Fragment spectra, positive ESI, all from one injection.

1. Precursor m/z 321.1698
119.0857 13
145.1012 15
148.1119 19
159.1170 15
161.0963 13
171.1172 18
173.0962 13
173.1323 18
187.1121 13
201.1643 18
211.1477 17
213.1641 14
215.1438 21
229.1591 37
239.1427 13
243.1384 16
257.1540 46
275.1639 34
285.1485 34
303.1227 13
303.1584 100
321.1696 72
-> Composition C18H25O5+; not identified further. Observed at 363 s.
Peak formulas, by exact mass: m/z 321.1696 C18H25O5+ precursor | m/z 303.1584 C18H23O4+ | m/z 285.1485 C18H21O3+ | m/z 275.1639 C17H23O3+ | m/z 257.1540 C17H21O2+ | m/z 243.1384 C16H19O2+ | m/z 239.1427 C17H19O+ | m/z 229.1591 C16H21O+ | m/z 215.1438 C15H19O+ | m/z 213.1641 C16H21+ | m/z 211.1477 C16H19+ | m/z 201.1643 C15H21+ | m/z 187.1121 C13H15O+ | m/z 173.1323 C13H17+ | m/z 173.0962 C12H13O+ | m/z 171.1172 C13H15+ | m/z 161.0963 C11H13O+ | m/z 159.1170 C12H15+ | m/z 145.1012 C11H13+ | m/z 119.0857 C9H11+

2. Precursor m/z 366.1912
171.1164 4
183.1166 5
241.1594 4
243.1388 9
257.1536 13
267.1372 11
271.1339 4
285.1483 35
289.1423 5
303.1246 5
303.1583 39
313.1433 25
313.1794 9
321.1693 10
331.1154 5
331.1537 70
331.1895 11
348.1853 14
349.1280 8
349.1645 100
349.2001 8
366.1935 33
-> Likely formula C19H24O6 ([M+NH4]+, ion C19H28NO6+). Observed at 363 s.
Peak formulas, by exact mass: m/z 366.1935 C19H28NO6+ precursor | m/z 349.1645 C19H25O6+ | m/z 331.1537 C19H23O5+ | m/z 321.1693 C18H25O5+ | m/z 313.1433 C19H21O4+ | m/z 303.1583 C18H23O4+ | m/z 289.1423 C17H21O4+ | m/z 285.1483 C18H21O3+ | m/z 271.1339 C17H19O3+ | m/z 267.1372 C18H19O2+ | m/z 257.1536 C17H21O2+ | m/z 243.1388 C16H19O2+ | m/z 241.1594 C17H21O+ | m/z 183.1166 C14H15+ | m/z 171.1164 C13H15+

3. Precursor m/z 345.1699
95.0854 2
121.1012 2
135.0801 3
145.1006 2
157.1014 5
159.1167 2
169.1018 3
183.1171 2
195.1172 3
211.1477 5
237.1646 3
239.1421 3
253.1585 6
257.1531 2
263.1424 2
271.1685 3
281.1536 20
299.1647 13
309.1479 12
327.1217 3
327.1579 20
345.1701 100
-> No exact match. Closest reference: 11a-Hydroxy-4,4,9-trimethyl-9-vinyl-1,2,3,4,9,10,11,11a-octahydrodibenzo[c,e]oxepine-5,7-dione, C=CC1(C)C=C2C(=O)OC(=O)C3=C(CCCC3(C)C)C2(O)CC1 ([M+H]+ 317.1747), shifted by +27.9949 (+CO). Likely C20H24O5, observed as [M+H]+. Treat the relationship as a lead only. Observed at 364 s.
Peak formulas, by exact mass: m/z 345.1701 C20H25O5+ precursor | m/z 327.1579 C20H23O4+ | m/z 309.1479 C20H21O3+ | m/z 299.1647 C19H23O3+ | m/z 281.1536 C19H21O2+ | m/z 271.1685 C18H23O2+ | m/z 263.1424 C19H19O+ | m/z 253.1585 C18H21O+ | m/z 239.1421 C17H19O+ | m/z 237.1646 C18H21+ | m/z 211.1477 C16H19+ | m/z 195.1172 C15H15+ | m/z 183.1171 C14H15+ | m/z 169.1018 C13H13+ | m/z 157.1014 C12H13+ | m/z 145.1006 C11H13+ | m/z 135.0801 C9H11O+ | m/z 95.0854 C7H11+

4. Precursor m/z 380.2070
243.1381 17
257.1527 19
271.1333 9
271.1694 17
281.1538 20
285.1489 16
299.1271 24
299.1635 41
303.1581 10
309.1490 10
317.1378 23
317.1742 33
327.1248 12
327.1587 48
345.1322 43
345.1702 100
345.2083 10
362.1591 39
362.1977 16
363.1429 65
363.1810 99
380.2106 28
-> Likely formula C20H26O6 ([M+NH4]+, ion C20H30NO6+). Observed at 364 s.
Peak formulas, by exact mass: m/z 380.2106 C20H30NO6+ precursor | m/z 363.1810 C20H27O6+ | m/z 362.1977 C20H28NO5+ | m/z 345.1702 C20H25O5+ | m/z 327.1587 C20H23O4+ | m/z 317.1742 C19H25O4+ | m/z 317.1378 C18H21O5+ | m/z 309.1490 C20H21O3+ | m/z 303.1581 C18H23O4+ | m/z 299.1635 C19H23O3+ | m/z 299.1271 C18H19O4+ | m/z 285.1489 C18H21O3+ | m/z 281.1538 C19H21O2+ | m/z 271.1694 C18H23O2+ | m/z 271.1333 C17H19O3+ | m/z 257.1527 C17H21O2+ | m/z 243.1381 C16H19O2+

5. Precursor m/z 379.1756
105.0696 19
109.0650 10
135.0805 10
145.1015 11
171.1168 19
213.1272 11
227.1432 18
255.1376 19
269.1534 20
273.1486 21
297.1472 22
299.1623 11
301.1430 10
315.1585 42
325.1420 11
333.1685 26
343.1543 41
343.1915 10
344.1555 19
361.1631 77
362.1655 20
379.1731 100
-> Composition C20H27O7+; not identified further. Observed at 364 s.
Peak formulas, by exact mass: m/z 379.1731 C20H27O7+ precursor | m/z 361.1631 C20H25O6+ | m/z 343.1543 C20H23O5+ | m/z 333.1685 C19H25O5+ | m/z 325.1420 C20H21O4+ | m/z 315.1585 C19H23O4+ | m/z 301.1430 C18H21O4+ | m/z 297.1472 C19H21O3+ | m/z 273.1486 C17H21O3+ | m/z 269.1534 C18H21O2+ | m/z 255.1376 C17H19O2+ | m/z 227.1432 C16H19O+ | m/z 213.1272 C15H17O+ | m/z 171.1168 C13H15+ | m/z 145.1015 C11H13+ | m/z 135.0805 C9H11O+ | m/z 109.0650 C7H9O+ | m/z 105.0696 C8H9+

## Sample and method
Source given for the study: environmental samples
Mass spectrometer: Q Exactive
Study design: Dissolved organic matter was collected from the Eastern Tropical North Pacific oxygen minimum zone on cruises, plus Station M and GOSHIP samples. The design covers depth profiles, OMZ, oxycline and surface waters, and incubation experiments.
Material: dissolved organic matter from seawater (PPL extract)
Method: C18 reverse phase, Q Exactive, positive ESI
Extract: solid phase extraction (PPL), methanol
Data set: Lab ETNP 2017 and 2018
